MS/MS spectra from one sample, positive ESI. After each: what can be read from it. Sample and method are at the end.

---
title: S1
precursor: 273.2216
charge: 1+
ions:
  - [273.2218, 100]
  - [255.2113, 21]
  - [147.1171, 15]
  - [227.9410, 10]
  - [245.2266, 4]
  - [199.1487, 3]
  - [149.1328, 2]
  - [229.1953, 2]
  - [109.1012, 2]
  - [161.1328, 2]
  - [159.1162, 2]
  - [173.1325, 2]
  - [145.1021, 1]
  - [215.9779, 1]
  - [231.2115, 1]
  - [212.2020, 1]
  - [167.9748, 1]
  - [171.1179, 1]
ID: The ion is C19H29O+. It comes off at 4.1 min.
Peak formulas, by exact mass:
- 273.2218: C19H29O+ precursor
- 255.2113: C19H27+
- 245.2266: C18H29+
- 231.2115: C17H27+
- 229.1953: C17H25+
- 199.1487: C15H19+
- 173.1325: C13H17+
- 171.1179: C13H15+
- 161.1328: C12H17+
- 159.1162: C12H15+
- 149.1328: C11H17+
- 147.1171: C11H15+
- 145.1021: C11H13+
- 109.1012: C8H13+

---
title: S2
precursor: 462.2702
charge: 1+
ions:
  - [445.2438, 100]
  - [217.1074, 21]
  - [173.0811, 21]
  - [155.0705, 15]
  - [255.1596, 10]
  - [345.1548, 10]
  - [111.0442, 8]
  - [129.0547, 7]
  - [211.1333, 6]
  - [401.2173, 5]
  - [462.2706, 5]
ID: Likely formula C22H36O9 ([M+NH4]+, ion C22H40NO9+). It comes off at 3.4 min.
Peak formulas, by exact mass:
- 462.2706: C22H40NO9+ precursor
- 445.2438: C22H37O9+
- 401.2173: C20H33O8+
- 345.1548: C16H25O8+
- 255.1596: C14H23O4+
- 217.1074: C10H17O5+
- 211.1333: C12H19O3+
- 173.0811: C8H13O4+
- 155.0705: C8H11O3+
- 129.0547: C6H9O3+
- 111.0442: C6H7O2+

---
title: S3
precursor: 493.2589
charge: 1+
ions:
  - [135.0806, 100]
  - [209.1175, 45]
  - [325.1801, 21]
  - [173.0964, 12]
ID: The ion is C30H37O6+. Likely class: Benzene and substituted derivatives. It comes off at 4.4 min.
Peak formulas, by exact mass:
- 325.1801: C21H25O3+
- 209.1175: C12H17O3+
- 173.0964: C12H13O+
- 135.0806: C9H11O+

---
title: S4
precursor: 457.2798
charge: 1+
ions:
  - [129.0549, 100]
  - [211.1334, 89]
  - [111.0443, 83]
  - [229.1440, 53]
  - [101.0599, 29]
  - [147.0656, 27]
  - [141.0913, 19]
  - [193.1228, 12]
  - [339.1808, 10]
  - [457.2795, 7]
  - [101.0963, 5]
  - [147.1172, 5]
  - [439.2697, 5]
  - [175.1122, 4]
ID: Ion formula probably C24H41O8+. It comes off at 4.8 min.
Peak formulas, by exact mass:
- 457.2795: C24H41O8+ precursor
- 439.2697: C24H39O7+
- 339.1808: C18H27O6+
- 229.1440: C12H21O4+
- 211.1334: C12H19O3+
- 193.1228: C12H17O2+
- 175.1122: C12H15O+
- 147.1172: C11H15+
- 147.0656: C6H11O4+
- 141.0913: C8H13O2+
- 129.0549: C6H9O3+
- 111.0443: C6H7O2+
- 101.0963: C6H13O+
- 101.0599: C5H9O2+

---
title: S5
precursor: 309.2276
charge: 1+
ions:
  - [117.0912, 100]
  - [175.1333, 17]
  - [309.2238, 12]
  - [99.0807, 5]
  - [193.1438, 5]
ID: Likely formula C15H32O6 ([M+H]+, ion C15H33O6+). Likely class: Organooxygen compounds. It comes off at 3.0 min.
Peak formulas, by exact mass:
- 193.1438: C9H21O4+
- 175.1333: C9H19O3+
- 117.0912: C6H13O2+
- 99.0807: C6H11O+
Ranked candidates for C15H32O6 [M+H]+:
- PPG (5), CC(O)COC(C)COC(C)COC(C)COC(C)CO (0.20)
- OCCCOCCCOCCCOCCCOCCCO (0.10)
- CC(O)COCC(C)OC(C)COCC(C)OC(C)CO (0.08)
- CC(O)COC(C)COCC(C)OCC(C)OCC(C)O (0.05)
- CC(O)COCC(C)OCC(C)OCC(C)OCC(C)O (in silico) (0.03)
- something else (0.54)

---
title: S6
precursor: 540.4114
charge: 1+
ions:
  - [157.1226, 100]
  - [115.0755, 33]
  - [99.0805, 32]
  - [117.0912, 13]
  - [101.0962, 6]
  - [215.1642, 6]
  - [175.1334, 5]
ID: Likely formula C27H54O9 ([M+NH4]+, ion C27H58NO9+). Likely class: Organooxygen compounds. It comes off at 5.0 min.
Peak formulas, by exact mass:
- 215.1642: C12H23O3+
- 175.1334: C9H19O3+
- 157.1226: C9H17O2+
- 117.0912: C6H13O2+
- 115.0755: C6H11O2+
- 101.0962: C6H13O+
- 99.0805: C6H11O+
Ranked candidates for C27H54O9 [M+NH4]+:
- C=CCOCC(C)OCC(C)OCC(C)OCC(C)OCC(C)OCC(C)OCC(C)OCC(C)O (in silico) (0.20)
- something else (0.80)

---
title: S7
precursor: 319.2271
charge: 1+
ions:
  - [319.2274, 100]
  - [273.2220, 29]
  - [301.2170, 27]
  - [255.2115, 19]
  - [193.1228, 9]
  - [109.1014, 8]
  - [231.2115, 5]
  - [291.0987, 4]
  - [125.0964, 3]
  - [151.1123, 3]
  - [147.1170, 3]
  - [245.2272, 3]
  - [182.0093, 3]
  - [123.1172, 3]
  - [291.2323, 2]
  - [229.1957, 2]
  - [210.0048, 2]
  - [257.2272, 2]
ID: Likely formula C20H30O3 ([M+H]+, ion C20H31O3+). Likely class: Prenol lipids. It comes off at 3.7 min.
Peak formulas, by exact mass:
- 319.2274: C20H31O3+ precursor
- 301.2170: C20H29O2+
- 291.2323: C19H31O2+
- 273.2220: C19H29O+
- 257.2272: C19H29+
- 255.2115: C19H27+
- 245.2272: C18H29+
- 231.2115: C17H27+
- 229.1957: C17H25+
- 193.1228: C12H17O2+
- 151.1123: C10H15O+
- 147.1170: C11H15+
- 125.0964: C8H13O+
- 123.1172: C9H15+
- 109.1014: C8H13+
Ranked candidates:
- Isosteviol, CC12CCC3C(CCC4C(C)(C(=O)O)CCCC34C)(CC1=O)C2 as [M+H]+ (0.12)
- Steviol, C=C1CC23CCC4C(C)(C(=O)O)CCCC4(C)C2CCC1(O)C3 as [M+H]+ (0.09)
- C=C1CCC2C(C)(C(=O)O)CCCC2(C)C1CCC(=CCO)CO as [M+H-H2O]+ (0.07)
- CC(C)C1=CC2(O)CCC3C(C)(C)CCCC34C(=O)OC24CC1 as [M+H]+ (0.05)
- something else (0.67)

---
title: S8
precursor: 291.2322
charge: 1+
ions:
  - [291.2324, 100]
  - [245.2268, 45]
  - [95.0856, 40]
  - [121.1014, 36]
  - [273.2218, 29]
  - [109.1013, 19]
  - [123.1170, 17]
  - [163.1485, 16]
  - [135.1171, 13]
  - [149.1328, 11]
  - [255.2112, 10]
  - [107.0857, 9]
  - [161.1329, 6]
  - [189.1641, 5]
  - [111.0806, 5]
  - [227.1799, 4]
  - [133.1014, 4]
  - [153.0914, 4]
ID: Likely formula C19H30O2 ([M+H]+, ion C19H31O2+). It comes off at 3.7 min.
Peak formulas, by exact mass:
- 291.2324: C19H31O2+ precursor
- 273.2218: C19H29O+
- 255.2112: C19H27+
- 245.2268: C18H29+
- 227.1799: C17H23+
- 189.1641: C14H21+
- 163.1485: C12H19+
- 161.1329: C12H17+
- 153.0914: C9H13O2+
- 149.1328: C11H17+
- 135.1171: C10H15+
- 133.1014: C10H13+
- 123.1170: C9H15+
- 121.1014: C9H13+
- 111.0806: C7H11O+
- 109.1013: C8H13+
- 107.0857: C8H11+
- 95.0856: C7H11+
Ranked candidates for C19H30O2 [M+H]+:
- C=C1CCC2C(C)(CCC3C(C)(C(=O)O)CCCC23C)C1 (0.07)
- C=CCCCC1C(=C)CCC2C(C)(C(=O)O)CCCC12C (0.05)
- CC1CC23CC1CCC2C1(C)CCCC(C)(C(=O)O)C1C3 (0.03)
- something else (0.85)

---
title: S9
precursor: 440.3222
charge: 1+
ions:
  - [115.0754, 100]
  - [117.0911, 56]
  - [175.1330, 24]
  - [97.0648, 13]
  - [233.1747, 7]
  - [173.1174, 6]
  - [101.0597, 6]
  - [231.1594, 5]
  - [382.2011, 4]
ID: Likely formula C21H42O8 ([M+NH4]+, ion C21H46NO8+). Likely class: Organooxygen compounds. It comes off at 3.2 min.
Peak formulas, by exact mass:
- 233.1747: C12H25O4+
- 231.1594: C12H23O4+
- 175.1330: C9H19O3+
- 173.1174: C9H17O3+
- 117.0911: C6H13O2+
- 115.0754: C6H11O2+
- 101.0597: C5H9O2+
- 97.0648: C6H9O+
Ranked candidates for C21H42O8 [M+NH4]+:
- CC(O)COC(C)COC(C)COC(C)COC(C)COC(C)COCC1CO1 (in silico) (0.13)
- something else (0.87)

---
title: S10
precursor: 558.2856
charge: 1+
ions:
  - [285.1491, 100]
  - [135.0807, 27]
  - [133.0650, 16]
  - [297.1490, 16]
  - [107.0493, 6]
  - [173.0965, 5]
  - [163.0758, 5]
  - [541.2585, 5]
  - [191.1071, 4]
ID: Likely formula C34H36O6 ([M+NH4]+, ion C34H40NO6+). It comes off at 5.1 min.
Peak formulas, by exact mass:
- 541.2585: C34H37O6+
- 297.1490: C19H21O3+
- 285.1491: C18H21O3+
- 191.1071: C12H15O2+
- 173.0965: C12H13O+
- 163.0758: C10H11O2+
- 135.0807: C9H11O+
- 133.0650: C9H9O+
- 107.0493: C7H7O+

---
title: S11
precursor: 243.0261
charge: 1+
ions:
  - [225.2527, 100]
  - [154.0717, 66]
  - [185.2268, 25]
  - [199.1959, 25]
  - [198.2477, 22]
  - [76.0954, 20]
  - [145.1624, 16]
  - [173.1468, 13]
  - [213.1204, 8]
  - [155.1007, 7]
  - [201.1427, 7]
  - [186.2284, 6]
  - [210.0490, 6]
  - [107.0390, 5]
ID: Not annotated. It comes off at 3.6 min.

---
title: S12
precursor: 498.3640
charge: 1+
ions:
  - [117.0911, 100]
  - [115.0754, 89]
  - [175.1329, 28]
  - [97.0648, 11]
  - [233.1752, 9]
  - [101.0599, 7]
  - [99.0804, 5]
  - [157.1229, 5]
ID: Likely formula C24H48O9 ([M+NH4]+, ion C24H52NO9+). It comes off at 3.3 min.
Peak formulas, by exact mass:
- 233.1752: C12H25O4+
- 175.1329: C9H19O3+
- 157.1229: C9H17O2+
- 117.0911: C6H13O2+
- 115.0754: C6H11O2+
- 101.0599: C5H9O2+
- 99.0804: C6H11O+
- 97.0648: C6H9O+

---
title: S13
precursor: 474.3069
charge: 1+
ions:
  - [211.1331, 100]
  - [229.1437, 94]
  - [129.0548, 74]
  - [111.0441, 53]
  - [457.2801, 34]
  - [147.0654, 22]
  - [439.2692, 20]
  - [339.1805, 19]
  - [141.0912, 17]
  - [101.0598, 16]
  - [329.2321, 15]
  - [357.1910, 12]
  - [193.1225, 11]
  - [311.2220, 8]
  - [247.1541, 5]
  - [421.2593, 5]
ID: The ion is C24H44NO8+. It comes off at 5.1 min.
Peak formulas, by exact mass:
- 457.2801: C24H41O8+
- 439.2692: C24H39O7+
- 421.2593: C24H37O6+
- 357.1910: C18H29O7+
- 329.2321: C18H33O5+
- 311.2220: C18H31O4+
- 247.1541: C12H23O5+
- 229.1437: C12H21O4+
- 211.1331: C12H19O3+
- 193.1225: C12H17O2+
- 147.0654: C6H11O4+
- 141.0912: C8H13O2+
- 129.0548: C6H9O3+
- 111.0441: C6H7O2+
- 101.0598: C5H9O2+

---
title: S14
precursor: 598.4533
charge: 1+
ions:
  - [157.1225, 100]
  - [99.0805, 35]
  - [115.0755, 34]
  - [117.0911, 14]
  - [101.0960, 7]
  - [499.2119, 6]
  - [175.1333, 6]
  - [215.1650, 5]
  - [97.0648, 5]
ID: Likely formula C30H60O10 ([M+NH4]+, ion C30H64NO10+). Likely class: Organooxygen compounds. It comes off at 5.3 min.
Peak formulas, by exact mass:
- 215.1650: C12H23O3+
- 175.1333: C9H19O3+
- 157.1225: C9H17O2+
- 117.0911: C6H13O2+
- 115.0755: C6H11O2+
- 101.0960: C6H13O+
- 99.0805: C6H11O+
- 97.0648: C6H9O+
Ranked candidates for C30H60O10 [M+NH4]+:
- C=CCOCC(C)OCC(C)OCC(C)OCC(C)OCC(C)OCC(C)OCC(C)OCC(C)OCC(C)O (in silico) (0.16)
- C=CCOC(C)COC(C)COC(C)COC(C)COC(C)COC(C)COC(C)COC(C)COC(C)CO (in silico) (0.04)
- 1,5,9,13,17,21,25,29,33,37-decaoxacyclotetracontane, C1COCCCOCCCOCCCOCCCOCCCOCCCOCCCOCCCOCCCOC1 (0.03)
- something else (0.77)

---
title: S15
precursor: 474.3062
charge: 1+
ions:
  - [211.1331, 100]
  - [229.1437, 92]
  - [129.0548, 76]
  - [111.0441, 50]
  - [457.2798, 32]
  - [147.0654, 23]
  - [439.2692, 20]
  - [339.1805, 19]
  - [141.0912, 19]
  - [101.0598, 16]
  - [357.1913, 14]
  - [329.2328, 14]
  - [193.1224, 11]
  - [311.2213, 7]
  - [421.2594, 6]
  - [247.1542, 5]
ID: The ion is C24H44NO8+. It comes off at 5.0 min.
Peak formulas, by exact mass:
- 457.2798: C24H41O8+
- 439.2692: C24H39O7+
- 421.2594: C24H37O6+
- 357.1913: C18H29O7+
- 329.2328: C18H33O5+
- 311.2213: C18H31O4+
- 247.1542: C12H23O5+
- 229.1437: C12H21O4+
- 211.1331: C12H19O3+
- 193.1224: C12H17O2+
- 147.0654: C6H11O4+
- 141.0912: C8H13O2+
- 129.0548: C6H9O3+
- 111.0441: C6H7O2+
- 101.0598: C5H9O2+

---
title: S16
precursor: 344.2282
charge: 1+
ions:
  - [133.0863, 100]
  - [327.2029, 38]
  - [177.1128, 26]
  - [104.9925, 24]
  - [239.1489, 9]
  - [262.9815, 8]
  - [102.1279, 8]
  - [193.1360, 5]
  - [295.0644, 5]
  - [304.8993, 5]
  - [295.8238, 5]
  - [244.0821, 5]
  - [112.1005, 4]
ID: Best structure, with high confidence: heptaethylene glycol, OCCOCCOCCOCCOCCOCCOCCO (C14H30O8, [M+NH4]+). Likely class: Organooxygen compounds. It comes off at 2.6 min.
Peak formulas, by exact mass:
- 327.2029: C14H31O8+
- 239.1489: C10H23O6+
- 177.1128: C8H17O4+
- 133.0863: C6H13O3+
Ranked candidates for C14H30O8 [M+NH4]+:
- heptaethylene glycol, OCCOCCOCCOCCOCCOCCOCCO (0.95)
- something else (0.05)

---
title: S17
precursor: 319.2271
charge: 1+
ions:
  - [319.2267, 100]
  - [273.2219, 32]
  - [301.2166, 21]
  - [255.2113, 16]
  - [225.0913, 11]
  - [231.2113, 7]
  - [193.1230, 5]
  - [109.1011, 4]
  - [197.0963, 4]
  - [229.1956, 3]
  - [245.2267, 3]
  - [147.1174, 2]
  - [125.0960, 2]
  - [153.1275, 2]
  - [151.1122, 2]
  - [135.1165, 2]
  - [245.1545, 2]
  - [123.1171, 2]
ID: The ion is C20H31O3+. It comes off at 3.2 min.
Peak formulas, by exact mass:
- 319.2267: C20H31O3+ precursor
- 301.2166: C20H29O2+
- 273.2219: C19H29O+
- 255.2113: C19H27+
- 245.2267: C18H29+
- 245.1545: C16H21O2+
- 231.2113: C17H27+
- 229.1956: C17H25+
- 193.1230: C12H17O2+
- 153.1275: C10H17O+
- 151.1122: C10H15O+
- 147.1174: C11H15+
- 135.1165: C10H15+
- 125.0960: C8H13O+
- 123.1171: C9H15+
- 109.1011: C8H13+

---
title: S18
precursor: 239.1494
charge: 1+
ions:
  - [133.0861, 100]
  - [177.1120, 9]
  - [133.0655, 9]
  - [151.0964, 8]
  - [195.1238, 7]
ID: Best structure, with high confidence: pentaethylene glycol, OCCOCCOCCOCCOCCO (C10H22O6, [M+H]+). Likely class: Organooxygen compounds. It comes off at 2.5 min.
Peak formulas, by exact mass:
- 195.1238: C8H19O5+
- 177.1120: C8H17O4+
- 151.0964: C6H15O4+
- 133.0861: C6H13O3+
Ranked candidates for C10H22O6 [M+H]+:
- pentaethylene glycol, OCCOCCOCCOCCOCCO (0.92)
- something else (0.08)

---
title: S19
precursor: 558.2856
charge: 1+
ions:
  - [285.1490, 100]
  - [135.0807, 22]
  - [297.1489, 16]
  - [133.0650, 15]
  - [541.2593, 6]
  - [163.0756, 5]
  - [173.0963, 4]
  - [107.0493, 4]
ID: Likely formula C34H36O6 ([M+NH4]+, ion C34H40NO6+). It comes off at 5.2 min.
Peak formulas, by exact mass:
- 541.2593: C34H37O6+
- 297.1489: C19H21O3+
- 285.1490: C18H21O3+
- 173.0963: C12H13O+
- 163.0756: C10H11O2+
- 135.0807: C9H11O+
- 133.0650: C9H9O+
- 107.0493: C7H7O+

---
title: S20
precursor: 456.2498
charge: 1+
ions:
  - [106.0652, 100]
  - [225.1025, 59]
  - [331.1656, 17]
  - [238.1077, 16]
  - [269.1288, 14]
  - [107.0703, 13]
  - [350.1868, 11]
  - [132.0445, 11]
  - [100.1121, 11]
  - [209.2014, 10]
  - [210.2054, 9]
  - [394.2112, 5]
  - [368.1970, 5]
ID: Likely formula C25H33N3O5 ([M+H]+, ion C25H34N3O5+). Likely class: Benzene and substituted derivatives. It comes off at 3.3 min.
Peak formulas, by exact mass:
- 368.1970: C21H26N3O3+
- 350.1868: C21H24N3O2+
- 331.1656: C18H23N2O4+
- 269.1288: C16H17N2O2+
- 238.1077: C12H16NO4+
- 225.1025: C14H13N2O+
- 209.2014: C13H25N2+
- 132.0445: C8H6NO+
- 106.0652: C7H8N+
- 100.1121: C6H14N+
Ranked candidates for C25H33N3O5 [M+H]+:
- O=C(Nc1ccc(Cc2ccc(NC(=O)OCCOCCO)cc2)cc1)NC1CCCCC1 (in silico) (0.13)
- something else (0.87)

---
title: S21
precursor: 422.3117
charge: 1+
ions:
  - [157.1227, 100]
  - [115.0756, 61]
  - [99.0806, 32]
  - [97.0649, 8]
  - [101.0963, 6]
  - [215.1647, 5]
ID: Likely formula C21H40O7 ([M+NH4]+, ion C21H44NO7+). It comes off at 4.1 min.
Peak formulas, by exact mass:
- 215.1647: C12H23O3+
- 157.1227: C9H17O2+
- 115.0756: C6H11O2+
- 101.0963: C6H13O+
- 99.0806: C6H11O+
- 97.0649: C6H9O+

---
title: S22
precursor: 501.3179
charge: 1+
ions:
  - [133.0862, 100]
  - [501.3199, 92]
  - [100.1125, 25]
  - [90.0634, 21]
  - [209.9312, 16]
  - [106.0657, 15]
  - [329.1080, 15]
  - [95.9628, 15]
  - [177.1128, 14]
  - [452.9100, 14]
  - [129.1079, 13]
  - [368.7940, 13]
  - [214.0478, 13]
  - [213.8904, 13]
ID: The ion is C25H45N2O8+. Another ion of the same compound would help confirm this. It comes off at 4.5 min.
Peak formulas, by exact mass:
- 501.3199: C25H45N2O8+ precursor
- 214.0478: C9H10O6+•
- 177.1128: C8H17O4+
- 133.0862: C6H13O3+
- 106.0657: C7H8N+
- 100.1125: C6H14N+

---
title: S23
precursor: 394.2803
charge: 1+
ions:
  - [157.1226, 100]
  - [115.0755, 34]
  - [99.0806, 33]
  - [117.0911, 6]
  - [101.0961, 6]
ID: Ion formula probably C19H40NO7+. It comes off at 4.3 min.
Peak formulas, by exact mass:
- 157.1226: C9H17O2+
- 117.0911: C6H13O2+
- 115.0755: C6H11O2+
- 101.0961: C6H13O+
- 99.0806: C6H11O+

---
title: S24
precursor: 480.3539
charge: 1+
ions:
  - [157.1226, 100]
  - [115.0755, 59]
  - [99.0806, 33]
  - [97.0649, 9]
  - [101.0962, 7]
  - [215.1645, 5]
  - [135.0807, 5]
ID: Likely formula C24H46O8 ([M+NH4]+, ion C24H50NO8+). It comes off at 4.5 min.
Peak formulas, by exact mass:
- 215.1645: C12H23O3+
- 157.1226: C9H17O2+
- 135.0807: C9H11O+
- 115.0755: C6H11O2+
- 101.0962: C6H13O+
- 99.0806: C6H11O+
- 97.0649: C6H9O+

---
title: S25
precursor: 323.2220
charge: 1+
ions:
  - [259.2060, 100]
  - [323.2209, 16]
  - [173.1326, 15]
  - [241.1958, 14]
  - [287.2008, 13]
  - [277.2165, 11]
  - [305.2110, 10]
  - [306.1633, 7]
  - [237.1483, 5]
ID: The ion is C19H31O4+. It comes off at 2.8 min.
Peak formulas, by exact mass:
- 323.2209: C19H31O4+ precursor
- 305.2110: C19H29O3+
- 287.2008: C19H27O2+
- 277.2165: C18H29O2+
- 259.2060: C18H27O+
- 241.1958: C18H25+
- 237.1483: C14H21O3+
- 173.1326: C13H17+

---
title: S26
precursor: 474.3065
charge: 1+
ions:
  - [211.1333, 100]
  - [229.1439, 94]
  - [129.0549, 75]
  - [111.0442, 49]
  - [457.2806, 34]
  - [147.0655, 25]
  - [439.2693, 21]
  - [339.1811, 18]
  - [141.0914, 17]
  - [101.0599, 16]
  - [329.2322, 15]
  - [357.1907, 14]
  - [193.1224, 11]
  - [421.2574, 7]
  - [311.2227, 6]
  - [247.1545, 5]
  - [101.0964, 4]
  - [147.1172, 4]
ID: The ion is C24H44NO8+. It comes off at 5.3 min.
Peak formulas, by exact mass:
- 457.2806: C24H41O8+
- 439.2693: C24H39O7+
- 421.2574: C24H37O6+
- 357.1907: C18H29O7+
- 329.2322: C18H33O5+
- 311.2227: C18H31O4+
- 247.1545: C12H23O5+
- 229.1439: C12H21O4+
- 211.1333: C12H19O3+
- 193.1224: C12H17O2+
- 147.1172: C11H15+
- 147.0655: C6H11O4+
- 141.0914: C8H13O2+
- 129.0549: C6H9O3+
- 111.0442: C6H7O2+
- 101.0964: C6H13O+
- 101.0599: C5H9O2+

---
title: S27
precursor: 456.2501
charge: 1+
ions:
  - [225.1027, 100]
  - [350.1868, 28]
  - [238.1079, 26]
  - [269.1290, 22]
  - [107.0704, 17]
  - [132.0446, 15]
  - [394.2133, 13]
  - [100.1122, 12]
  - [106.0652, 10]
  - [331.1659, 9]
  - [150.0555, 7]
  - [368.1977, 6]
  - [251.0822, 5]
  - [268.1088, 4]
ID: Likely formula C25H33N3O5 ([M+H]+, ion C25H34N3O5+). Likely class: Benzene and substituted derivatives. It comes off at 3.5 min.
Peak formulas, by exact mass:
- 394.2133: C23H28N3O3+
- 368.1977: C21H26N3O3+
- 350.1868: C21H24N3O2+
- 331.1659: C18H23N2O4+
- 269.1290: C16H17N2O2+
- 268.1088: C15H14N3O2+
- 251.0822: C15H11N2O2+
- 238.1079: C12H16NO4+
- 225.1027: C14H13N2O+
- 150.0555: C8H8NO2+
- 132.0446: C8H6NO+
- 107.0704: C4H11O3+
- 106.0652: C7H8N+
- 100.1122: C6H14N+
Ranked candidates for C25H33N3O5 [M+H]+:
- O=C(Nc1ccc(Cc2ccc(NC(=O)OCCOCCO)cc2)cc1)NC1CCCCC1 (in silico) (0.13)
- something else (0.87)

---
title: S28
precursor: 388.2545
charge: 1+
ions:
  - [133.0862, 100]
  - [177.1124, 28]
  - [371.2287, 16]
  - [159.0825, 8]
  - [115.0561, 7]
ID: Best structure, with high confidence: Octaethylene glycol, OCCOCCOCCOCCOCCOCCOCCOCCO (C16H34O9, [M+NH4]+). Likely class: Organooxygen compounds. It comes off at 2.5 min.
Peak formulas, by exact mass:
- 371.2287: C16H35O9+
- 177.1124: C8H17O4+
- 133.0862: C6H13O3+
Ranked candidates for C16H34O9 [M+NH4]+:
- Octaethylene glycol, OCCOCCOCCOCCOCCOCCOCCOCCO (0.90)
- something else (0.10)

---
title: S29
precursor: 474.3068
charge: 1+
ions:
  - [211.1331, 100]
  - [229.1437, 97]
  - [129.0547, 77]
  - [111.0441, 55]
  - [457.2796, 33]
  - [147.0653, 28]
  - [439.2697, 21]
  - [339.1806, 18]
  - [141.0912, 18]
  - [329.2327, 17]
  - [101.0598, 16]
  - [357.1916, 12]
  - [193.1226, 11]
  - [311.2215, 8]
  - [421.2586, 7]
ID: The ion is C24H44NO8+. It comes off at 5.4 min.
Peak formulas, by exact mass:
- 457.2796: C24H41O8+
- 439.2697: C24H39O7+
- 421.2586: C24H37O6+
- 357.1916: C18H29O7+
- 329.2327: C18H33O5+
- 311.2215: C18H31O4+
- 229.1437: C12H21O4+
- 211.1331: C12H19O3+
- 193.1226: C12H17O2+
- 147.0653: C6H11O4+
- 141.0912: C8H13O2+
- 129.0547: C6H9O3+
- 111.0441: C6H7O2+
- 101.0598: C5H9O2+

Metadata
Organism or sample type: Homo sapiens
MS platform: LTQ Orbitrap Velos
Material: cells
Treatment: viral protein NSP5 C145A mutant plasmid
Strain: HEK293T
Time: 48 h
Dataset: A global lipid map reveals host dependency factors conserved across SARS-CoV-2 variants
